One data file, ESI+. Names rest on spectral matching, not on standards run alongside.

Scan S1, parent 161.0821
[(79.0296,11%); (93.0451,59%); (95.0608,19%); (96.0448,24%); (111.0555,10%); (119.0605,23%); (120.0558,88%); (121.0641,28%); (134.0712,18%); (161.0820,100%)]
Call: The ion is C8H9N4+. RT 0.0 min.
Fragment ions: 161.0820 precursor | 134.0712 C7H8N3+ | 120.0558 C6H6N3+ | 119.0605 C7H7N2+ | 95.0608 C5H7N2+ | 93.0451 C5H5N2+ | 79.0296 C4H3N2+

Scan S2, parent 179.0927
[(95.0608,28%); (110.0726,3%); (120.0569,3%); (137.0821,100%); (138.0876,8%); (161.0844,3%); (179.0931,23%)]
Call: Likely formula C8H10N4O ([M+H]+, ion C8H11N4O+). RT 0.1 min.
Fragment ions: 179.0931 precursor | 137.0821 C6H9N4+ | 95.0608 C5H7N2+

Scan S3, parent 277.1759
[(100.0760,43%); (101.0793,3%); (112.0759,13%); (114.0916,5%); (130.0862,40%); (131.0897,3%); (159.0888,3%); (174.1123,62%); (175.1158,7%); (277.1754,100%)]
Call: Likely formula C12H24N2O5 ([M+H]+, ion C12H25N2O5+). Likely class: Oxazinanes. RT 0.3 min.
Possible structures for C12H24N2O5 [M+H]+ (probability): 0.15 [O-][N+]1(CCOCC[N+]2([O-])CCOCC2)CCOCC1 (in silico) | 0.04 4-[2-(2-morpholin-4-yloxyethoxy)ethoxy]morpholine, C(CON1CCOCC1)OCCON1CCOCC1 | 0.81 other
Fragment ions: 277.1754 precursor | 174.1123 C8H16NO3+ | 130.0862 C6H12NO2+ | 114.0916 C6H12NO+ | 112.0759 C6H10NO+ | 100.0760 C5H10NO+

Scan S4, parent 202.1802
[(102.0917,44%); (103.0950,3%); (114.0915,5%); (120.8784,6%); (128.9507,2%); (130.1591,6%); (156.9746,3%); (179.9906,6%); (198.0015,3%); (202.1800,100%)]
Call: Tentative: 4-Hydroxy-1-(2-hydroxyethyl)-2,2,6,6-tetramethylpiperidine (C11H23NO2, [M+H]+), N1(CCO)C(C)(C)CC(O)CC1(C)C, or a close isomer. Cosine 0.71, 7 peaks. RT 0.3 min.
Fragment ions: 202.1800 precursor | 102.0917 C5H12NO+

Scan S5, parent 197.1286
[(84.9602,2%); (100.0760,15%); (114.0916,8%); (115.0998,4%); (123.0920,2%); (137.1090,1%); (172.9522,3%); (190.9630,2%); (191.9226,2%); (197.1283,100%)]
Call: The ion is C10H17N2O2+. RT 0.3 min.
Fragment ions: 197.1283 precursor | 137.1090 C8H13N2+ | 123.0920 C7H11N2+ | 114.0916 C6H12NO+ | 100.0760 C5H10NO+

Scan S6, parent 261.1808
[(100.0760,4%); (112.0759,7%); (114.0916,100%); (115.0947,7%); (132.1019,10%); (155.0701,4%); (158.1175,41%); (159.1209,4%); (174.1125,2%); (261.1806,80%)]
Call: Likely formula C12H24N2O4 ([M+H]+, ion C12H25N2O4+). RT 0.4 min.
Possible structures for C12H24N2O4 [M+H]+ (probability): 0.12 [O-][N+]1(CCOCCN2CCOCC2)CCOCC1 (in silico) | 0.88 other
Fragment ions: 261.1806 precursor | 158.1175 C8H16NO2+ | 132.1019 C6H14NO2+ | 114.0916 C6H12NO+ | 112.0759 C6H10NO+ | 100.0760 C5H10NO+

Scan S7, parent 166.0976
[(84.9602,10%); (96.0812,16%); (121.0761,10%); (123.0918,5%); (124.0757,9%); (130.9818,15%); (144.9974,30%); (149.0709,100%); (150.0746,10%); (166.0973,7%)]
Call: Likely formula C8H11N3O ([M+H]+, ion C8H12N3O+). RT 0.4 min.
Possible structures for C8H11N3O [M+H]+ (probability): 0.17 (3-amino-4-methylphenyl)urea, Cc1ccc(NC(N)=O)cc1N | 0.03 (5-amino-2-methylphenyl)urea, Cc1ccc(N)cc1NC(N)=O | 0.80 other
Fragment ions: 166.0973 precursor | 149.0709 C8H9N2O+ | 124.0757 C7H10NO+ | 123.0918 C7H11N2+ | 121.0761 C7H9N2+ | 96.0812 C6H10N+

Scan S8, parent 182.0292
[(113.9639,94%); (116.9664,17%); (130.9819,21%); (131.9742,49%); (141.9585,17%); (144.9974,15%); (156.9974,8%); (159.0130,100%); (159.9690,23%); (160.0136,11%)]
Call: Not annotated. RT 0.5 min.

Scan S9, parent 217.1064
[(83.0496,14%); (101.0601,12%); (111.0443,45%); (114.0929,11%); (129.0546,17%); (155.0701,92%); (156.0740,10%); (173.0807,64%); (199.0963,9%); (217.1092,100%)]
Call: The ion is C10H17O5+. RT 0.5 min.
Fragment ions: 217.1092 precursor | 199.0963 C10H15O4+ | 173.0807 C8H13O4+ | 129.0546 C6H9O3+ | 111.0443 C6H7O2+ | 101.0601 C5H9O2+ | 83.0496 C5H7O+

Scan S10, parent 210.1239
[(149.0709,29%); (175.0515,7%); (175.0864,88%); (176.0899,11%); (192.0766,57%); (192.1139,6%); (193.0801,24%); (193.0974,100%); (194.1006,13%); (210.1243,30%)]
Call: Likely formula C10H15N3O2 ([M+H]+, ion C10H16N3O2+). Likely class: Benzene and substituted derivatives. RT 0.6 min.
Fragment ions: 210.1243 precursor | 193.0974 C10H13N2O2+ | 192.1139 C10H14N3O+ | 175.0864 C10H11N2O+ | 149.0709 C8H9N2O+

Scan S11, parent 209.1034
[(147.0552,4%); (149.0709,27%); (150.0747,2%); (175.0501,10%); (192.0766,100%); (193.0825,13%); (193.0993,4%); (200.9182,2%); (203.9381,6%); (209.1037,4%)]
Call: The ion is C9H13N4O2+. RT 0.7 min.
Possible structures (probability): 0.19 [3-(carbamoylamino)-4-methylphenyl]urea, Cc1ccc(NC(N)=O)cc1NC(N)=O as [M+H]+ | 0.06 [3-(carbamoylamino)-2-methylphenyl]urea, Cc1c(NC(N)=O)cccc1NC(N)=O as [M+H]+ | 0.05 (3-isocyanato-4-methylphenyl)urea, Cc1ccc(NC(N)=O)cc1N=C=O as [M+NH4]+ | 0.70 other
Fragment ions: 209.1037 precursor | 192.0766 C9H10N3O2+ | 149.0709 C8H9N2O+

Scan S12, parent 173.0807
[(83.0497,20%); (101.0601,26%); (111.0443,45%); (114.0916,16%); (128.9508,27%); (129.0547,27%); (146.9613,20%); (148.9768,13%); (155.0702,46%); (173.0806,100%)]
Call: The ion is C8H13O4+. May be an in-source fragment. RT 0.7 min.
Fragment ions: 173.0806 precursor | 129.0547 C6H9O3+ | 111.0443 C6H7O2+ | 101.0601 C5H9O2+ | 83.0497 C5H7O+

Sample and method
Organism or sample type: Homo sapiens
Instrument: Q Exactive
Preparation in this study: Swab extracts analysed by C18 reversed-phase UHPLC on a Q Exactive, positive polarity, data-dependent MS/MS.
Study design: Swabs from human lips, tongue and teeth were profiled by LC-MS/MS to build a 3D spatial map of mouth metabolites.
Method: C18 RP-UHPLC, Q Exactive, positive mode
Material: mouth swab
Data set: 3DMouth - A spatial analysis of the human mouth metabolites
